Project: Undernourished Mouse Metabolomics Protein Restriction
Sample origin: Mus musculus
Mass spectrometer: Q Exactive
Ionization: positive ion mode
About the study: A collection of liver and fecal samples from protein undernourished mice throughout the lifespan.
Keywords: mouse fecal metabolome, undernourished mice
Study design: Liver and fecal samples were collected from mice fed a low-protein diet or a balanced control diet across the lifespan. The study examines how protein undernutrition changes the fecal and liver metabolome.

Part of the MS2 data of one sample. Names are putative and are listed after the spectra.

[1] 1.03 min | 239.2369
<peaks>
54.9789	4
55.0545	16 C4H7+
57.0701	100 C4H9+
60.0076	3
67.0543	26 C5H7+
69.0699	16 C5H9+
71.0855	65 C5H11+
81.0698	26 C6H9+
83.0855	24 C6H11+
85.1011	35 C6H13+
95.0856	51 C7H11+
97.1012	9 C7H13+
99.0869	4
102.9438	4
109.1012	22 C8H13+
123.1173	9 C9H15+
153.1672	5
170.9401	5
207.2410	5
</peaks>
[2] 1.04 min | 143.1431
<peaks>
55.0545	49 C4H7+ (loss of C5H12O)
57.0701	13 C4H9+ (loss of C5H10O)
59.0493	4 C3H7O+ (loss of C6H12)
67.0542	7 C5H7+ (loss of C4H12O)
69.0699	100 C5H9+ (loss of C4H10O)
72.9897	4
73.0284	6
81.0698	5 C6H9+ (loss of C3H10O)
83.0490	10
83.0854	55 C6H11+ (loss of C3H8O)
97.0647	14
97.1012	25 C7H13+ (loss of C2H6O)
107.0855	8
125.0590	5
125.0960	11
</peaks>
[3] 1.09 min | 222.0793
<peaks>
85.0283	57 C4H5O2+
99.0439	11 C5H7O2+
127.0389	9 C6H7O3+ (loss of C2H9NOS)
135.9452	5
145.0494	100 C6H9O4+ (loss of C2H7NS)
153.9558	3
161.9608	4
175.9762	3
179.9711	6
205.0527	32 C8H13O4S+ (loss of NH3)
222.0792	5 C8H16NO4S+ precursor
</peaks>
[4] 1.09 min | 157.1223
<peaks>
53.9393	12
55.0181	10 C3H3O+
55.0545	58 C4H7+
57.0337	17 C3H5O+
57.0701	18 C4H9+
67.0543	17 C5H7+ (loss of C4H10O2)
69.0335	7 C4H5O+ (loss of C5H12O)
69.0699	100 C5H9+ (loss of C4H8O2)
71.0491	14 C4H7O+ (loss of C5H10O)
73.0284	10 C3H5O2+ (loss of C6H12)
79.0542	26 C6H7+ (loss of C3H10O2)
81.0698	45 C6H9+ (loss of C3H8O2)
83.0490	37 C5H7O+ (loss of C4H10O)
83.0855	18 C6H11+ (loss of C3H6O2)
85.0647	7 C5H9O+ (loss of C4H8O)
93.0698	52 C7H9+ (loss of C2H8O2)
95.0855	36 C7H11+ (loss of C2H6O2)
97.0648	55 C6H9O+ (loss of C3H8O)
97.1012	35 C7H13+ (loss of C2H4O2)
99.0803	8 C6H11O+ (loss of C3H6O)
111.0804	20 C7H11O+ (loss of C2H6O)
111.1167	10 C8H15+ (loss of CH2O2)
121.1010	26 C9H13+ (loss of 2 H2O)
126.9553	9
133.9498	7
139.0751	26
139.1115	44 C9H15O+ (loss of H2O)
157.1222	37 C9H17O2+ precursor
</peaks>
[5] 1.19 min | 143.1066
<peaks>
55.0181	17 C3H3O+ (loss of C5H12O)
55.0545	100 C4H7+ (loss of C4H8O2)
55.9346	10
57.0337	12 C3H5O+ (loss of C5H10O)
57.0701	13 C4H9+ (loss of C4H6O2)
67.0542	9 C5H7+ (loss of C3H8O2)
69.0336	10 C4H5O+ (loss of C4H10O)
69.0699	46 C5H9+ (loss of C3H6O2)
71.0492	28 C4H7O+ (loss of C4H8O)
72.0808	7
73.0283	24 C3H5O2+ (loss of C5H10)
79.0541	29 C6H7+ (loss of C2H8O2)
81.0698	25 C6H9+ (loss of C2H6O2)
83.0491	42 C5H7O+ (loss of C3H8O)
83.0854	57 C6H11+ (loss of C2H4O2)
85.0648	12 C5H9O+ (loss of C3H6O)
87.0443	6 C4H7O2+ (loss of C4H8)
97.0283	5
97.0647	62 C6H9O+ (loss of C2H6O)
97.1011	69 C7H13+ (loss of CH2O2)
99.0439	11 C5H7O2+ (loss of C3H8)
99.0803	5 C6H11O+ (loss of C2H4O)
101.0709	12
107.0852	21 C8H11+ (loss of 2 H2O)
125.0594	28
125.0960	42 C8H13O+ (loss of H2O)
128.9507	10
143.1064	48 C8H15O2+ precursor
</peaks>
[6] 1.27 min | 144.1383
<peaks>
55.0544	8 C4H7+ (loss of C4H11NO)
56.0578	5
57.0701	21 C4H9+ (loss of C4H9NO)
70.0652	5 C4H8N+ (loss of C4H10O)
71.0492	6 C4H7O+ (loss of C4H11N)
74.0600	10 C3H8NO+ (loss of C5H10)
79.0545	3 C6H7+ (loss of C2H11NO)
81.0698	33 C6H9+ (loss of C2H9NO)
83.0490	5
83.0858	4 C6H11+ (loss of C2H7NO)
84.0442	5
84.9596	12
85.0645	4 C5H9O+ (loss of C3H9N)
88.0391	5
88.0756	29 C4H10NO+ (loss of C4H8)
98.0599	12
98.0963	10 C6H12N+ (loss of C2H6O)
99.0440	4
99.0802	4 C6H11O+ (loss of C2H7N)
102.0548	4
102.0913	10 C5H12NO+ (loss of C3H6)
116.1073	3 C6H14NO+ (loss of C2H4)
116.9717	10
117.9798	4
121.9660	3
126.0542	4
127.0755	5
144.1382	100 C8H18NO+ precursor
</peaks>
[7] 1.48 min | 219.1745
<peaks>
53.0389	3 C4H5+
55.0545	4 C4H7+
57.0701	4 C4H9+
60.0445	3
69.0701	3 C5H9+
72.0808	10
73.0284	4
81.0699	4 C6H9+
86.0963	2
87.0444	3
93.0697	3 C7H9+
95.0491	10 C6H7O+
95.0855	3 C7H11+
105.0447	6
107.0851	3 C8H11+
119.0856	4 C9H11+
120.0651	3
121.1010	7 C9H13+ (loss of C6H10O)
123.1165	2 C9H15+ (loss of C6H8O)
132.1014	2
133.1014	3 C10H13+ (loss of C5H10O)
135.1165	3 C10H15+ (loss of C5H8O)
141.0006	10
149.1325	2 C11H17+ (loss of C4H6O)
163.1483	3 C12H19+ (loss of C3H4O)
195.9361	2
203.1428	20 C14H19O+ (loss of CH4)
219.1742	100 C15H23O+ precursor
</peaks>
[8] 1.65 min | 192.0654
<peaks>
80.9450	4
81.9450	5
94.0649	24 C6H8N+ (loss of C4H2O3)
99.0073	15 C4H3O3+ (loss of C6H7N)
104.0493	15 C7H6N+ (loss of C3H4O3)
105.0336	3
116.9656	5
117.9658	6
118.0648	6 C8H8N+ (loss of C2H2O3)
120.0445	5 C7H6NO+ (loss of C3H4O2)
132.0442	20 C8H6NO+ (loss of C2H4O2)
139.9816	4
140.9819	11
146.0272	4
146.0598	100 C9H8NO+ (loss of CH2O2)
150.0548	21 C8H8NO2+ (loss of C2H2O)
167.9769	7
168.9771	23
174.0548	32 C10H8NO2+ (loss of H2O)
192.0650	10 C10H10NO3+ precursor
</peaks>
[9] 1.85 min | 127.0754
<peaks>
53.0389	11 C4H5+ (loss of C3H6O2)
55.0545	11 C4H7+ (loss of C3H4O2)
57.0337	21 C3H5O+ (loss of C4H6O)
57.0700	13 C4H9+ (loss of C3H2O2)
59.0494	5 C3H7O+ (loss of C4H4O)
67.0543	33 C5H7+ (loss of C2H4O2)
67.9349	6
69.0699	6 C5H9+ (loss of C2H2O2)
71.0127	4 C3H3O2+ (loss of C4H8)
71.0491	24 C4H7O+ (loss of C3H4O)
79.0542	16 C6H7+ (loss of CH4O2)
81.0334	31 C5H5O+ (loss of C2H6O)
81.0698	100 C6H9+ (loss of CH2O2)
83.0492	6 C5H7O+ (loss of C2H4O)
83.0855	5 C6H11+ (loss of CO2)
85.0283	20 C4H5O2+ (loss of C3H6)
85.0647	18 C5H9O+ (loss of C2H2O)
99.0440	6 C5H7O2+ (loss of C2H4)
99.0804	18 C6H11O+ (loss of CO)
109.0284	67
109.0648	17 C7H9O+ (loss of H2O)
109.1011	23
116.9660	4
127.0752	28 C7H11O2+ precursor
</peaks>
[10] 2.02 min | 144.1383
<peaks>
55.0544	8 C4H7+ (loss of C4H11NO)
56.0498	4 C3H6N+ (loss of C5H12O)
56.0577	4
57.0336	3 C3H5O+ (loss of C5H13N)
57.0701	20 C4H9+ (loss of C4H9NO)
58.9427	3
70.0651	3 C4H8N+ (loss of C4H10O)
71.0491	7 C4H7O+ (loss of C4H11N)
74.0599	6 C3H8NO+ (loss of C5H10)
80.9449	4
81.0698	44 C6H9+ (loss of C2H9NO)
83.0490	5
84.0443	7
84.9595	12
85.0648	4 C5H9O+ (loss of C3H9N)
86.0965	3 C5H12N+ (loss of C3H6O)
88.0756	33 C4H10NO+ (loss of C4H8)
98.0600	12
98.0964	5 C6H12N+ (loss of C2H6O)
102.0913	10 C5H12NO+ (loss of C3H6)
115.9695	3
116.9655	11
116.9732	17
117.9795	6
126.0543	5
126.0916	4
127.0746	6
144.1381	100 C8H18NO+ precursor
</peaks>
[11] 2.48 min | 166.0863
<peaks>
78.9497	5
96.9602	3
103.0542	4 C8H7+ (loss of CH5NO2)
114.9707	13
120.0807	100 C8H10N+ (loss of CH2O2)
137.9866	8
142.9655	5
166.0863	4 C9H12NO2+ precursor
</peaks>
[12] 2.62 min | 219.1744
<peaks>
53.0389	3 C4H5+
57.0701	4 C4H9+
69.0697	2 C5H9+
73.0282	2
79.0540	2 C6H7+
81.0698	4 C6H9+
87.0440	3
93.0697	2 C7H9+
95.0439	2
95.0490	11 C6H7O+
95.0856	3 C7H11+
105.0448	6
107.0854	4 C8H11+
107.1214	2
110.0393	2
113.0601	2
119.0857	4 C9H11+
121.1012	4 C9H13+ (loss of C6H10O)
141.0005	11
157.9900	2
161.1327	3 C12H17+ (loss of C3H6O)
179.9922	2
203.1431	21 C14H19O+ (loss of CH4)
219.1742	100 C15H23O+ precursor
</peaks>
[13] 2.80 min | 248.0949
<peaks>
62.0582	5
79.0541	23 C6H7+
83.0490	23 C5H7O+
97.0105	7 C5H5S+
107.0490	100 C7H7O+
109.0288	10 C6H5O2+
111.0438	11 C6H7O2+
135.0436	32 C8H7O2+
153.0543	22 C8H9O3+ (loss of C2H9NOS)
157.0316	7 C7H9O2S+ (loss of C3H9NO2)
171.0650	46 C8H11O4+ (loss of C2H7NS)
190.0936	6
196.9319	23
224.8992	7
224.9263	8
231.0685	85 C10H15O4S+ (loss of NH3)
248.0950	13 C10H18NO4S+ precursor
</peaks>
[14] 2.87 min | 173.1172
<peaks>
55.0544	10 C4H7+
57.0336	9 C3H5O+
57.0701	11 C4H9+
67.0543	78 C5H7+
71.0492	8 C4H7O+
72.9370	7
73.0284	14 C3H5O2+
81.0697	17 C6H9+ (loss of C3H8O3)
83.0856	6 C6H11+ (loss of C3H6O3)
85.0645	8 C5H9O+ (loss of C4H8O2)
90.9032	17
90.9476	7
91.0539	7 C7H7+ (loss of C2H10O3)
95.0856	21 C7H11+ (loss of C2H6O3)
101.0596	7 C5H9O2+ (loss of C4H8O)
109.1010	100 C8H13+ (loss of CH2O2 + H2O)
119.0853	8 C9H11+ (loss of 3 H2O)
127.0752	16 C7H11O2+ (loss of C2H6O)
127.1117	10 C8H15O+ (loss of CH2O2)
131.9294	14
131.9510	6
137.0593	7
137.0962	11 C9H13O+ (loss of 2 H2O)
149.9404	22
149.9607	9
155.1061	13 C9H15O2+ (loss of H2O)
155.1427	7
173.1169	14 C9H17O3+ precursor
</peaks>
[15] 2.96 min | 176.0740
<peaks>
55.0182	8 C3H3O+
58.9952	31 C2H3S+
64.9144	5
72.0808	100 C4H10N+
76.0213	12 C2H6NS+
78.9969	10
79.0542	7 C6H7+ (loss of CH7NO2S)
85.0105	11 C4H5S+ (loss of C3H9NO2)
86.9898	32 C3H3OS+ (loss of C4H11NO)
87.0261	43 C4H7S+ (loss of C3H7NO2)
88.9028	6
94.0337	6
105.0005	15 C3H5O2S+ (loss of C4H9N)
106.8459	6
106.9918	22
113.0418	19 C6H9S+ (loss of CH5NO2)
120.0801	8
125.0026	41
130.0687	36 C6H12NS+ (loss of CH2O2)
158.0025	15
159.0471	66 C7H11O2S+ (loss of NH3)
159.0820	5
176.0740	37 C7H14NO2S+ precursor
</peaks>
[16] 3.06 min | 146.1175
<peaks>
69.0698	5 C5H9+ (loss of C2H7NO2)
86.0963	100 C5H12N+ (loss of C2H4O2)
91.0540	5
100.1119	30 C6H14N+ (loss of CH2O2)
118.0650	51
146.1174	4 C7H16NO2+ precursor
</peaks>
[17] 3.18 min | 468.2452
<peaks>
50.0026	4 C3N+
70.0650	100 C4H8N+
85.8775	4
116.0703	15 C5H10NO2+
127.0865	18 C6H11N2O+
155.0811	27 C7H11N2O2+
171.1123	16 C8H15N2O2+
181.0974	5 C9H13N2O2+
199.1075	14 C9H15N2O3+
227.1016	7 C10H15N2O4+
228.1336	7 C10H18N3O3+
238.1178	7 C11H16N3O3+
256.1289	7 C11H18N3O4+
353.1801	9
368.0767	5
468.2427	84 C21H34N5O7+ precursor
</peaks>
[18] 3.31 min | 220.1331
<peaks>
68.8956	3
69.0335	23 C4H5O+
69.0699	100 C5H9+
116.9799	3
132.0806	9 C9H10N+ (loss of C4H8O2)
196.9317	19
202.1223	44 C13H16NO+ (loss of H2O)
205.1587	15
211.8270	3
220.1334	14 C13H18NO2+ precursor
</peaks>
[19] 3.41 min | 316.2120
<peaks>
57.0700	5 C4H9+
58.0652	3 C3H8N+
60.0808	2 C3H10N+
62.0601	6 C2H8NO+
62.0631	2
70.0650	12 C4H8N+
81.0697	13 C6H9+
84.0805	7 C5H10N+
85.0282	17 C4H5O2+
85.0646	6 C5H9O+
86.0963	3 C5H12N+
90.9545	2
99.0436	10 C5H7O2+
102.0910	36 C5H12NO+
115.0386	8 C5H7O3+
115.0744	2 C6H11O2+
116.0700	2 C5H10NO2+
116.1064	5 C6H14NO+
123.1166	12 C9H15+
137.0598	5 C8H9O2+
159.0645	17 C7H11O4+
176.0906	8
197.9778	3
216.1226	41 C10H18NO4+
221.9106	3
257.0991	3
295.9716	2
316.2107	100 C16H30NO5+ precursor
</peaks>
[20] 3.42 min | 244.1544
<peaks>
60.0809	5 C3H10N+
83.0490	12 C5H7O+
85.0282	100 C4H5O2+
101.0596	3 C5H9O2+
185.0804	25 C9H13O4+ (loss of C3H9N)
226.1799	6
244.1539	36 C12H22NO4+ precursor
</peaks>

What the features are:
1 (239.2369): Composition C16H31O+; not identified further. Likely class: Fatty Acyls.
2 (143.1431): C9H19O+; most likely C9H18O as [M+H]+. No structure assigned.
3 (222.0793): Composition C8H16NO4S+; not identified further.
4 (157.1223): C9H17O2+; most likely C9H16O2 as [M+H]+. No structure assigned. Likely class: Lactones.
Chance of each structure for C9H16O2 [M+H]+: 7% Hept-trans-2-en-1-yl acetate, CCCCC=CCOC(C)=O | 6% hex-2-en-1-yl propanoate, CCCC=CCOC(=O)CC | 4% Delta-nonalactone, CCCCC1CCCC(=O)O1 | 3% Allyl hexanoate, C=CCOC(=O)CCCCC | 80% other
5 (143.1066): C8H15O2+; most likely C8H14O2 as [M+H]+. No structure assigned.
6 (144.1383): C8H18NO+; most likely C8H17NO as [M+H]+. No structure assigned.
Chance of each structure for C8H17NO [M+H]+: 39% Octanamide, CCCCCCCC(N)=O | 3% 6-methylheptanamide, CC(C)CCCCC(N)=O | 58% other
7 (219.1745): Composition C15H23O+; not identified further.
Chance of each structure for C15H22O [M+H]+: 35% beta-Sinensal, C=CC(=C)CCC=C(C)CCC=C(C)C=O | 18% Curlone, C=C1C=CC(C(C)CC(=O)C=C(C)C)CC1 | 8% Turmerone, CC(C)=CC(=O)CC(C)C1=CCC(C)=CC1 | 39% other
8 (192.0654): Composition C10H10NO3+; not identified further.
9 (127.0754): Composition C7H11O2+; not identified further.
10 (144.1383): C8H18NO+; most likely C8H17NO as [M+H]+. No structure assigned.
Chance of each structure for C8H17NO [M+H]+: 39% Octanamide, CCCCCCCC(N)=O | 3% 6-methylheptanamide, CC(C)CCCCC(N)=O | 58% other
11 (166.0863): Composition C9H12NO2+; not identified further.
12 (219.1744): Composition C15H23O+; not identified further.
Chance of each structure: 19% 3,5-Di-tert-butyl-4-hydroxybenzyl alcohol, CC(C)(C)c1cc(CO)cc(C(C)(C)C)c1O as [M+H-H2O]+ | 4% Muurolladie-3-One, CC1=CC2C(CC1=O)C(C)=CCC2C(C)C as [M+H]+ | 77% other
13 (248.0949): Composition C10H18NO4S+; not identified further.
14 (173.1172): Composition C9H17O3+; not identified further.
15 (176.0740): C7H14NO2S+; most likely C7H13NO2S as [M+H]+. No structure assigned.
Chance of each structure for C7H13NO2S [M+H]+: 42% 2-propyl-1,3-thiazolidine-4-carboxylic acid, CCCC1NC(C(=O)O)CS1 | 15% 2-propan-2-yl-1,3-thiazolidine-4-carboxylic acid, CC(C)C1NC(C(=O)O)CS1 | 43% other
16 (146.1175): Composition C7H16NO2+; not identified further.
17 (468.2452): C21H34N5O7+; most likely C21H33N5O7 as [M+H]+. No structure assigned.
Chance of each structure for C21H33N5O7 [M+H]+: 19% CC(O)C(NC(=O)C1CCCN1C(=O)CNC(=O)C1CCCN1)C(=O)N1CCCC1C(=O)O (in silico) | 81% other
18 (220.1331): Composition C13H18NO2+; not identified further.
19 (316.2120): [M+H]+ of CAR 9:1;O, C16H29NO5 (rule-based lipid annotation).
20 (244.1544): C12H22NO4, seen as [M]+: CAR 5:1.
